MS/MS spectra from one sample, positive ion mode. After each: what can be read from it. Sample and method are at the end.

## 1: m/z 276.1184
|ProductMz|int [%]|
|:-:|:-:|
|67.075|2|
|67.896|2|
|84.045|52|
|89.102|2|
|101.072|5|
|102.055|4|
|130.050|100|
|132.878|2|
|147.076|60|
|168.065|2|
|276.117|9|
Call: Composition C10H18N3O6+; not identified further. Class: Carboxylic acids and derivatives. tR 11.3 min.
Peaks: 84.045 = C4H6NO+; 101.072 = C4H9N2O+; 130.050 = C5H8NO3+; 147.076 = C5H11N2O3+; 276.117 = precursor

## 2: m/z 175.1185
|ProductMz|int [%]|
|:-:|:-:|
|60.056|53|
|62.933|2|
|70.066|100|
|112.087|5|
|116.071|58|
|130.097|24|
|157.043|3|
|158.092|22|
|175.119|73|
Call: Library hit: Arginine; C6H14N4O2; [M+H]+; N=C(N)NCCCC(N)C(=O)O. Belongs to Organic acids and derivatives / Carboxylic acids and derivatives. tR 11.0 min.
Peaks: 70.066 = C4H8N+; 116.071 = C5H10NO2+ (piece *CCCC(N)C(=O)O); 130.097 = C5H12N3O+ (loss of CH3NO); 158.092 = C6H12N3O2+ (loss of NH3); 175.119 = precursor

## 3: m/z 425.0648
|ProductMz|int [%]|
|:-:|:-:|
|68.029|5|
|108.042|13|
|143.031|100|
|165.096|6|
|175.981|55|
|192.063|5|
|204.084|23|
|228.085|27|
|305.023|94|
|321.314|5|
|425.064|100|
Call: Not annotated. tR 11.5 min.

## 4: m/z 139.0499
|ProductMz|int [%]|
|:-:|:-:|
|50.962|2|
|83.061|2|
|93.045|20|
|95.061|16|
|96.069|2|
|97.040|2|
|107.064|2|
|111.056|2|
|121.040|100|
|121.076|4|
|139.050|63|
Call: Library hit: Urocanic acid; C6H6N2O2; [M+H]+; O=C(O)C=Cc1cnc[nH]1. (Azoles). tR 10.8 min.
Peaks: 93.045 = C5H5N2+ (loss of CH2O2); 95.061 = C5H7N2+ (loss of CO2); 97.040 = C4H5N2O+ (loss of C2H2O); 121.040 = C6H5N2O+ (loss of H2O); 139.050 = precursor

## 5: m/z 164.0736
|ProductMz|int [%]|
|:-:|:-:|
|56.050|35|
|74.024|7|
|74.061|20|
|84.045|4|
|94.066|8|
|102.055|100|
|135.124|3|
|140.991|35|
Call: Level 2: S-methylmethionine | C6H14NO2S | [M]+ | C[S+](C)CCC(N)C(=O)O. Compound class: Carboxylic acids and derivatives. tR 11.5 min.
Peaks: 56.050 = C3H6N+; 74.024 = C2H4NO2+ (loss of C4H10S); 74.061 = C3H8NO+ (loss of C3H6OS); 84.045 = C4H6NO+ (loss of C2H8OS); 102.055 = C4H8NO2+ (piece *CCC(N)C(=O)O)

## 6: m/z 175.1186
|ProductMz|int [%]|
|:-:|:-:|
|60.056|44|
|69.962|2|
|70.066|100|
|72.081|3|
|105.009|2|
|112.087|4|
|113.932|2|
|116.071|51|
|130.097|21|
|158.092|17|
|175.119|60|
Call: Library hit: Arginine; C6H14N4O2; [M+H]+; C(=N)(N)NCCCC(N)C(=O)O. Belongs to Carboxylic acids and derivatives. tR 10.8 min.
Peaks: 70.066 = C4H8N+; 72.081 = C4H10N+; 112.087 = C5H10N3+ (loss of CH5NO2); 116.071 = C5H10NO2+ (piece *CCCC(N)C(=O)O); 130.097 = C5H12N3O+ (loss of CH3NO); 158.092 = C6H12N3O2+ (loss of NH3); 175.119 = precursor

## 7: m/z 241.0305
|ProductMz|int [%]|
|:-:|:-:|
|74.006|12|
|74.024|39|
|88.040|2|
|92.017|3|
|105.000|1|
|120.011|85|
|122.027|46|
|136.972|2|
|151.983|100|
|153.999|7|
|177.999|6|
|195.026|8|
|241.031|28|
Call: [M+H]+, C6H12N2O4S2, C(=O)(O)C(N)CSSCC(N)C(=O)O, Cystine [level 2]. Class: Organic acids and derivatives / Carboxylic acids and derivatives. tR 11.1 min.
Peaks: 74.006 = C2H4NS+; 74.024 = C2H4NO2+; 88.040 = C3H6NO2+; 92.017 = C2H6NOS+; 105.000 = C3H5O2S+; 120.011 = C3H6NO2S+; 122.027 = C3H8NO2S+; 136.972 = C3H5O2S2+; 151.983 = C3H6NO2S2+ (loss of C3H7NO2); 153.999 = C3H8NO2S2+ (loss of C3H5NO2); 177.999 = C5H8NO2S2+ (loss of CH5NO2); 195.026 = C5H11N2O2S2+ (loss of CH2O2); 241.031 = precursor

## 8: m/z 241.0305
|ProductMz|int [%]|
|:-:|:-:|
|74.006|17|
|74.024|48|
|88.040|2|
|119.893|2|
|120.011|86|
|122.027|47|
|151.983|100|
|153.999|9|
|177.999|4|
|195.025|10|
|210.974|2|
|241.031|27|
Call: Cystine, C6H12N2O4S2, [M+H]+, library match (level 2). SMILES NC(CSSCC(N)C(=O)O)C(=O)O. Belongs to Carboxylic acids and derivatives. tR 11.4 min.
Peaks: 74.006 = C2H4NS+; 74.024 = C2H4NO2+; 88.040 = C3H6NO2+; 120.011 = C3H6NO2S+; 122.027 = C3H8NO2S+; 151.983 = C3H6NO2S2+ (loss of C3H7NO2); 153.999 = C3H8NO2S2+ (loss of C3H5NO2); 177.999 = C5H8NO2S2+ (loss of CH5NO2); 241.031 = precursor

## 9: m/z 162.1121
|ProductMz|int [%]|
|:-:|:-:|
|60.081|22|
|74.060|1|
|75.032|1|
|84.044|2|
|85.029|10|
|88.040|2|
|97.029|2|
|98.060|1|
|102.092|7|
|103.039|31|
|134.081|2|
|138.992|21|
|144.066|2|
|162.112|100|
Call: Composition C7H16NO3+; not identified further. tR 11.5 min.
Peaks: 60.081 = C3H10N+; 84.044 = C4H6NO+ (loss of C3H10O2); 85.029 = C4H5O2+ (loss of C3H11NO); 88.040 = C3H6NO2+ (loss of C4H10O); 98.060 = C5H8NO+ (loss of C2H8O2); 102.092 = C5H12NO+ (loss of C2H4O2); 103.039 = C4H7O3+ (loss of C3H9N); 134.081 = C5H12NO3+ (loss of C2H4); 162.112 = precursor

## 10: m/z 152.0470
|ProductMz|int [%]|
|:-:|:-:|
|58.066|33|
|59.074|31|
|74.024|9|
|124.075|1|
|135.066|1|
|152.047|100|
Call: Unknown. tR 11.3 min.

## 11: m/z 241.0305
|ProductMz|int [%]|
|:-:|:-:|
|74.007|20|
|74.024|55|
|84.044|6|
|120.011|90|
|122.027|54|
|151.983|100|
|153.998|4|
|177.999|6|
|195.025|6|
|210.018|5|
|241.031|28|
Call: Putatively Cystine (C6H12N2O4S2, [M+H]+): C(SSCC(N)C(=O)O)C(N)C(=O)O. Compound class: Organic acids and derivatives / Carboxylic acids and derivatives. tR 11.6 min.
Peaks: 74.007 = C2H4NS+; 74.024 = C2H4NO2+; 120.011 = C3H6NO2S+; 122.027 = C3H8NO2S+; 151.983 = C3H6NO2S2+ (loss of C3H7NO2); 153.998 = C3H8NO2S2+ (loss of C3H5NO2); 177.999 = C5H8NO2S2+ (loss of CH5NO2); 195.025 = C5H11N2O2S2+ (loss of CH2O2); 241.031 = precursor

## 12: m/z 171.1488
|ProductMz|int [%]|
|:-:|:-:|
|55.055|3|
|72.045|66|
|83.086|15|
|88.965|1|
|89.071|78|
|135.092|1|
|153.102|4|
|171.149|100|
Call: Likely formula C9H18N2O ([M+H]+, ion C9H19N2O+). tR 11.3 min.
Peaks: 55.055 = C4H7+; 72.045 = C3H6NO+ (loss of C6H13N); 83.086 = C6H11+ (loss of C3H8N2O); 89.071 = C3H9N2O+ (loss of C6H10); 171.149 = precursor
Candidates for C9H18N2O [M+H]+, with the chance of each: 3-Cyclohexyl-1,1-dimethylurea, CN(C)C(=O)NC1CCCCC1 28%; not listed 72%

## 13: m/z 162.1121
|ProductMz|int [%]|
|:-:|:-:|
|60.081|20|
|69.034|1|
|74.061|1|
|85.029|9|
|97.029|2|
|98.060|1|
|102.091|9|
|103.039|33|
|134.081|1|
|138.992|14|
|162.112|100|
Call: Composition C7H16NO3+; not identified further. tR 11.3 min.
Peaks: 60.081 = C3H10N+; 85.029 = C4H5O2+ (loss of C3H11NO); 102.091 = C5H12NO+ (loss of C2H4O2); 103.039 = C4H7O3+ (loss of C3H9N); 134.081 = C5H12NO3+ (loss of C2H4); 162.112 = precursor

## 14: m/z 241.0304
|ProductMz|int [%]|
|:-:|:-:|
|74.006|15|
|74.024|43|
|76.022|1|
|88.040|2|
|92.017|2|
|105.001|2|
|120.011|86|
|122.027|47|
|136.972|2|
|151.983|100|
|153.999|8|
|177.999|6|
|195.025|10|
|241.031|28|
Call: [M+H]+, C6H12N2O4S2, NC(CSSCC(N)C(=O)O)C(=O)O, Cystine [level 2]. Compound class: Organic acids and derivatives > Carboxylic acids and derivatives. tR 10.9 min.
Peaks: 74.006 = C2H4NS+; 74.024 = C2H4NO2+; 76.022 = C2H6NS+; 88.040 = C3H6NO2+; 92.017 = C2H6NOS+; 105.001 = C3H5O2S+; 120.011 = C3H6NO2S+; 122.027 = C3H8NO2S+; 136.972 = C3H5O2S2+; 151.983 = C3H6NO2S2+ (loss of C3H7NO2); 153.999 = C3H8NO2S2+ (loss of C3H5NO2); 177.999 = C5H8NO2S2+ (loss of CH5NO2); 195.025 = C5H11N2O2S2+ (loss of CH2O2); 241.031 = precursor

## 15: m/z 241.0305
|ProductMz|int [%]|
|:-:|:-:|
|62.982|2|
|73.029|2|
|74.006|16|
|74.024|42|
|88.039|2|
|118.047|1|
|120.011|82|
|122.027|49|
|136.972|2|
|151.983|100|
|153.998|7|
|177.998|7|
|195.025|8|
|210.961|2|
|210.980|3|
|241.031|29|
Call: Putatively Cystine (C6H12N2O4S2, [M+H]+): NC(CSSCC(N)C(=O)O)C(=O)O. (Organic acids and derivatives > Carboxylic acids and derivatives). tR 11.3 min.
Peaks: 73.029 = C3H5O2+; 74.006 = C2H4NS+; 74.024 = C2H4NO2+; 88.039 = C3H6NO2+; 120.011 = C3H6NO2S+; 122.027 = C3H8NO2S+; 136.972 = C3H5O2S2+; 151.983 = C3H6NO2S2+ (loss of C3H7NO2); 153.998 = C3H8NO2S2+ (loss of C3H5NO2); 177.998 = C5H8NO2S2+ (loss of CH5NO2); 195.025 = C5H11N2O2S2+ (loss of CH2O2); 241.031 = precursor

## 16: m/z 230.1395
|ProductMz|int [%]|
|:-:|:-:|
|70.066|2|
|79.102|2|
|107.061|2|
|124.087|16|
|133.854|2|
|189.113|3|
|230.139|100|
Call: Composition C12H16N5+; not identified further. tR 10.9 min.
Peaks: 70.066 = C4H8N+; 107.061 = C6H7N2+; 124.087 = C6H10N3+; 189.113 = C10H13N4+ (loss of C2H3N); 230.139 = precursor

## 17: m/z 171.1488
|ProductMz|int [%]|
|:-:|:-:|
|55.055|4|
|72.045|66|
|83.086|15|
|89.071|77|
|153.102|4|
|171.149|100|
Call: Likely formula C9H18N2O ([M+H]+, ion C9H19N2O+). tR 11.4 min.
Peaks: 55.055 = C4H7+; 72.045 = C3H6NO+ (loss of C6H13N); 83.086 = C6H11+ (loss of C3H8N2O); 89.071 = C3H9N2O+ (loss of C6H10); 171.149 = precursor
Candidates for C9H18N2O [M+H]+, with the chance of each: 3-Cyclohexyl-1,1-dimethylurea, CN(C)C(=O)NC1CCCCC1 28%; not listed 72%

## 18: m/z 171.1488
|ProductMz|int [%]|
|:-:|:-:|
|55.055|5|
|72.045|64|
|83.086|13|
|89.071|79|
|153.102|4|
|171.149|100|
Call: Likely formula C9H18N2O ([M+H]+, ion C9H19N2O+). tR 11.6 min.
Peaks: 55.055 = C4H7+; 72.045 = C3H6NO+ (loss of C6H13N); 83.086 = C6H11+ (loss of C3H8N2O); 89.071 = C3H9N2O+ (loss of C6H10); 171.149 = precursor
Candidates for C9H18N2O [M+H]+, with the chance of each: 3-Cyclohexyl-1,1-dimethylurea, CN(C)C(=O)NC1CCCCC1 28%; not listed 72%

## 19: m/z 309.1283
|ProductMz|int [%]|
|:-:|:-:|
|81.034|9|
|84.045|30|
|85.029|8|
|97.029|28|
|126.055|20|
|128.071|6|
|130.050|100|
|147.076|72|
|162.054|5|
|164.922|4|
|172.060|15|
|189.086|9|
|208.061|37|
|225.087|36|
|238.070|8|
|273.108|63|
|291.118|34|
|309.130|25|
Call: Likely formula C11H20N2O8 ([M+H]+, ion C11H21N2O8+). Class: Carboxylic acids and derivatives. tR 10.8 min.
Peaks: 81.034 = C5H5O+; 84.045 = C4H6NO+; 85.029 = C4H5O2+; 97.029 = C5H5O2+; 126.055 = C6H8NO2+; 128.071 = C6H10NO2+; 130.050 = C5H8NO3+; 147.076 = C5H11N2O3+; 162.054 = C9H8NO2+; 172.060 = C7H10NO4+; 189.086 = C7H13N2O4+; 208.061 = C10H10NO4+; 225.087 = C10H13N2O4+ (loss of CH8O4); 238.070 = C11H12NO5+ (loss of H9NO3); 273.108 = C11H17N2O6+ (loss of 2 H2O); 291.118 = C11H19N2O7+ (loss of H2O); 309.130 = precursor
Candidates for C11H20N2O8 [M+H]+, with the chance of each: NC(=O)CCC(NC(C=O)C(O)C(O)C(O)CO)C(=O)O (in silico) 13%; NC(=O)CCC(NC1(CO)OC(CO)C(O)C1O)C(=O)O 6%; NC(=O)CCC(NC1OC(CO)C(O)C(O)C1O)C(=O)O 5%; NC(=O)CCC(N)C(=O)OC(C=O)C(O)C(O)C(O)CO 4%; not listed 72%

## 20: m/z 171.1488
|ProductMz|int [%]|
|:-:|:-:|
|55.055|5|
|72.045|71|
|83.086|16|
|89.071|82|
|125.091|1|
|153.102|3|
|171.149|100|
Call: Likely formula C9H18N2O ([M+H]+, ion C9H19N2O+). tR 10.9 min.
Peaks: 55.055 = C4H7+; 72.045 = C3H6NO+ (loss of C6H13N); 83.086 = C6H11+ (loss of C3H8N2O); 89.071 = C3H9N2O+ (loss of C6H10); 171.149 = precursor
Candidates for C9H18N2O [M+H]+, with the chance of each: 3-Cyclohexyl-1,1-dimethylurea, CN(C)C(=O)NC1CCCCC1 28%; not listed 72%

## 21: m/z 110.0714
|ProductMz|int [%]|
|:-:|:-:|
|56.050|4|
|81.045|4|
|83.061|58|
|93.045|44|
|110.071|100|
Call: Likely formula C5H7N3 ([M+H]+, ion C5H8N3+). tR 11.0 min.
Peaks: 56.050 = C3H6N+ (loss of C2H2N2); 81.045 = C4H5N2+ (loss of CH3N); 83.061 = C4H7N2+ (loss of HCN); 93.045 = C5H5N2+ (loss of NH3); 110.071 = precursor
Candidates for C5H7N3 [M+H]+, with the chance of each: 2-(1H-imidazol-5-yl)ethenamine, NC=Cc1cnc[nH]1 7%; 3,4-diaminopyridine, N=c1cc[nH]cc1N 4%; not listed 89%

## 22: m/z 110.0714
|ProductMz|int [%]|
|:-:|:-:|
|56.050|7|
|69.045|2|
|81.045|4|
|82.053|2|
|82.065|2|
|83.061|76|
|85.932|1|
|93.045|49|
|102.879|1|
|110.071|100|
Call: Likely formula C5H7N3 ([M+H]+, ion C5H8N3+). tR 10.8 min.
Peaks: 56.050 = C3H6N+ (loss of C2H2N2); 81.045 = C4H5N2+ (loss of CH3N); 83.061 = C4H7N2+ (loss of HCN); 93.045 = C5H5N2+ (loss of NH3); 110.071 = precursor
Candidates for C5H7N3 [M+H]+, with the chance of each: 2-(1H-imidazol-5-yl)ethenamine, NC=Cc1cnc[nH]1 7%; 3,4-diaminopyridine, N=c1cc[nH]cc1N 4%; not listed 89%

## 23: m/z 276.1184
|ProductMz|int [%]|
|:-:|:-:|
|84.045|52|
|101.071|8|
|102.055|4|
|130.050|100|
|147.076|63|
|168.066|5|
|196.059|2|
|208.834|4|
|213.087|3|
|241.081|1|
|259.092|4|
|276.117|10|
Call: Composition C10H18N3O6+; not identified further. Class: Carboxylic acids and derivatives. tR 10.9 min.
Peaks: 84.045 = C4H6NO+; 101.071 = C4H9N2O+; 102.055 = C4H8NO2+; 130.050 = C5H8NO3+; 147.076 = C5H11N2O3+; 168.066 = C8H10NO3+; 276.117 = precursor

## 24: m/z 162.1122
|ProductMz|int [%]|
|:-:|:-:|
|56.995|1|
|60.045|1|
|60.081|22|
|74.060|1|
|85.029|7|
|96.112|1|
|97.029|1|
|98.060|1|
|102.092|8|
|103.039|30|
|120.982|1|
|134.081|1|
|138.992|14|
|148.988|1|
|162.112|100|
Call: Composition C7H16NO3+; not identified further. tR 10.9 min.
Peaks: 60.081 = C3H10N+; 85.029 = C4H5O2+ (loss of C3H11NO); 102.092 = C5H12NO+ (loss of C2H4O2); 103.039 = C4H7O3+ (loss of C3H9N); 134.081 = C5H12NO3+ (loss of C2H4); 162.112 = precursor

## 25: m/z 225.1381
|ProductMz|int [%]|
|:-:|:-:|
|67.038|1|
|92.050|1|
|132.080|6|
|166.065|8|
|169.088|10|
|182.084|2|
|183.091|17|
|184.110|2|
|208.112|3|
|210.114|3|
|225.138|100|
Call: Likely formula C15H16N2 ([M+H]+, ion C15H17N2+). tR 11.2 min.
Peaks: 92.050 = C6H6N+; 132.080 = C9H10N+ (loss of C6H7N); 166.065 = C12H8N+ (loss of C3H9N); 169.088 = C12H11N+•; 182.084 = C12H10N2+•; 183.091 = C12H11N2+ (loss of C3H6); 208.112 = C15H14N+ (loss of NH3); 225.138 = precursor

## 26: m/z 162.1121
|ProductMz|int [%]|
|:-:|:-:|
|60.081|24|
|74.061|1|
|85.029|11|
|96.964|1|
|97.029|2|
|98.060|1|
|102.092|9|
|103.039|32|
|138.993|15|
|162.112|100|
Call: Composition C7H16NO3+; not identified further. tR 11.1 min.
Peaks: 60.081 = C3H10N+; 74.061 = C3H8NO+ (loss of C4H8O2); 85.029 = C4H5O2+ (loss of C3H11NO); 102.092 = C5H12NO+ (loss of C2H4O2); 103.039 = C4H7O3+ (loss of C3H9N); 162.112 = precursor

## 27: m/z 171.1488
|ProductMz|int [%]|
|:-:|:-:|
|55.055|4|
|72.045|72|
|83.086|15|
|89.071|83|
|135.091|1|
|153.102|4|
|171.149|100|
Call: Likely formula C9H18N2O ([M+H]+, ion C9H19N2O+). tR 11.1 min.
Peaks: 55.055 = C4H7+; 72.045 = C3H6NO+ (loss of C6H13N); 83.086 = C6H11+ (loss of C3H8N2O); 89.071 = C3H9N2O+ (loss of C6H10); 171.149 = precursor
Candidates for C9H18N2O [M+H]+, with the chance of each: 3-Cyclohexyl-1,1-dimethylurea, CN(C)C(=O)NC1CCCCC1 28%; not listed 72%

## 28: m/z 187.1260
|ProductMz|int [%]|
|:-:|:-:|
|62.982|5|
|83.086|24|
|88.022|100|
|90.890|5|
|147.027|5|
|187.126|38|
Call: Likely formula C9H18N2S ([M+H]+, ion C9H19N2S+). tR 11.4 min.
Peaks: 83.086 = C6H11+; 88.022 = C3H6NS+ (loss of C6H13N); 187.126 = precursor
Candidates for C9H18N2S [M+H]+, with the chance of each: 3-cyclohexyl-1,1-dimethylthiourea, CN(C)C(=S)NC1CCCCC1 22%; 1-cyclohexyl-3-ethylthiourea, CCNC(=S)NC1CCCCC1 4%; not listed 74%

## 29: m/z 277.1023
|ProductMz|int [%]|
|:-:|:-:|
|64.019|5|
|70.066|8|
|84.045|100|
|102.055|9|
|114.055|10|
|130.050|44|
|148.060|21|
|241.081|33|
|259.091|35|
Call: Likely formula C10H16N2O7 ([M+H]+, ion C10H17N2O7+). Class: Carboxylic acids and derivatives. tR 11.6 min.
Peaks: 64.019 = C4H2N+; 70.066 = C4H8N+; 84.045 = C4H6NO+; 102.055 = C4H8NO2+; 114.055 = C5H8NO2+; 130.050 = C5H8NO3+; 148.060 = C5H10NO4+; 241.081 = C10H13N2O5+ (loss of 2 H2O)
Candidates for C10H16N2O7 [M+H]+, with the chance of each: Glu-glu, NC(CCC(=O)O)C(=O)NC(CCC(=O)O)C(=O)O 19%; .gamma.-Glutamyl-L-glutamic Acid, NC(CCC(=O)NC(CCC(=O)O)C(=O)O)C(=O)O 4%; not listed 77%

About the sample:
Sample origin: Homo sapiens
Mass spectrometer: Q-Exactive HF
Study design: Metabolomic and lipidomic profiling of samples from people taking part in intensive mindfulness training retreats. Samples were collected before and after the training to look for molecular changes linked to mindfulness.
Run details: treatment: after mindfulness training; time: after training
Study: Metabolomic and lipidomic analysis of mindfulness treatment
